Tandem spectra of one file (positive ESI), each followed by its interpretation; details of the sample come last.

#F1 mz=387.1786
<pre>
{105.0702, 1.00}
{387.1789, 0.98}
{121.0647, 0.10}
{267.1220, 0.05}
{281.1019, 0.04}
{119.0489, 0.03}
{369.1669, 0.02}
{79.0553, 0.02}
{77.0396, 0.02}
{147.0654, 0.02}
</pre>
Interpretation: C22H27O6+; most likely C22H26O6 as [M+H]+. No structure assigned. tR 28 s.
Possible structures for C22H26O6 [M+H]+ (probability): 51% Cc1ccc(C2OC3COC(c4ccc(C)cc4)OC3C(C(O)CO)O2)cc1; 5% Cc1ccc(C2OCC(C3OC(c4ccc(C)cc4)OC3C(O)CO)O2)cc1; 4% Cc1ccc(C2OCC(C(O)C(O)C3COC(c4ccc(C)cc4)O3)O2)cc1; 40% other
Peak formulas, by exact mass: 387.1789 precursor; 267.1220 C14H19O5+; 121.0647 C8H9O+; 105.0702 C8H9+

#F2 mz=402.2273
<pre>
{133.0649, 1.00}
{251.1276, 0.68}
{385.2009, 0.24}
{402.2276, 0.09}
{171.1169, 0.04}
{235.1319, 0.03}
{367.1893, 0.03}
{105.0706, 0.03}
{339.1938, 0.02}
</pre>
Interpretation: Ion formula probably C23H32NO5+. tR 55 s.
Peak formulas, by exact mass: 402.2276 precursor; 385.2009 C23H29O5+; 251.1276 C14H19O4+; 171.1169 C13H15+; 133.0649 C9H9O+

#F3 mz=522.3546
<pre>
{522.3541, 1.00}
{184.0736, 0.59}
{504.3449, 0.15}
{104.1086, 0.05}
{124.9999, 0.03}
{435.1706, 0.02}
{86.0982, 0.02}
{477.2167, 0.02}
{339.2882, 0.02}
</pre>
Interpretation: The ion is C26H53NO7P+. Class: Glycerophospholipids. tR 97 s.
Peak formulas, by exact mass: 522.3541 precursor; 504.3449 C26H51NO6P+; 184.0736 C5H15NO4P+; 124.9999 C2H6O4P+

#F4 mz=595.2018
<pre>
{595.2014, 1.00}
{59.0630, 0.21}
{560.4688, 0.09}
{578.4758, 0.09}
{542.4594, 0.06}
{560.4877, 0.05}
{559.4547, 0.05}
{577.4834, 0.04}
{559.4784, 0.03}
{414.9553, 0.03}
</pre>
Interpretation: No annotation. tR 176 s.

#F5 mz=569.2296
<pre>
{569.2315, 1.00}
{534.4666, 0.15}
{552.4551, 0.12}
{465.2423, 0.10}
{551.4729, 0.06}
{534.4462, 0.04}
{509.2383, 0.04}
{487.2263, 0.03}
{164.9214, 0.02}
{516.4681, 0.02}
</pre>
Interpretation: Not annotated. tR 184 s.

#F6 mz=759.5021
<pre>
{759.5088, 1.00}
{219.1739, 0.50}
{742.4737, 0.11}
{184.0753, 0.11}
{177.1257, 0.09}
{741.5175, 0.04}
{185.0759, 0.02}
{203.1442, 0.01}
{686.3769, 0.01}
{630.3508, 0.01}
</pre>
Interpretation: C43H68N4NaO6+ fits the precursor and fragments; [M+Na]+ of C43H68N4O6. Structure not assigned. tR 266 s.
Peak formulas, by exact mass: 759.5088 precursor; 742.4737 C43H65N3NaO6+; 219.1739 C15H23O+; 184.0753 C12H10NO+; 177.1257 C10H18NaO+

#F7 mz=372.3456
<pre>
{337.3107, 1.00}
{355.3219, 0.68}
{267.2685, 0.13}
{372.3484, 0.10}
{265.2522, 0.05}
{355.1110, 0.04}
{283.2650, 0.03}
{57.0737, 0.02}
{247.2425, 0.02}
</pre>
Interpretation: The ion is C22H46NO3+. tR 277 s.
Peak formulas, by exact mass: 372.3484 precursor; 355.3219 C22H43O3+; 337.3107 C22H41O2+; 267.2685 C18H35O+

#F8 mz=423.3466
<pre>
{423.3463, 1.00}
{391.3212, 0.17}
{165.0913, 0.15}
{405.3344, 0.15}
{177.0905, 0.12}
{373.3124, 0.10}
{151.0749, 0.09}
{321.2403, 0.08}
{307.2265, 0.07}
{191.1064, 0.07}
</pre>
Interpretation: Ion formula probably C26H47O4+. tR 295 s.
Peak formulas, by exact mass: 423.3463 precursor; 405.3344 C26H45O3+; 391.3212 C25H43O3+; 373.3124 C25H41O2+; 307.2265 C19H31O3+; 191.1064 C12H15O2+; 177.0905 C11H13O2+; 165.0913 C10H13O2+; 151.0749 C9H11O2+

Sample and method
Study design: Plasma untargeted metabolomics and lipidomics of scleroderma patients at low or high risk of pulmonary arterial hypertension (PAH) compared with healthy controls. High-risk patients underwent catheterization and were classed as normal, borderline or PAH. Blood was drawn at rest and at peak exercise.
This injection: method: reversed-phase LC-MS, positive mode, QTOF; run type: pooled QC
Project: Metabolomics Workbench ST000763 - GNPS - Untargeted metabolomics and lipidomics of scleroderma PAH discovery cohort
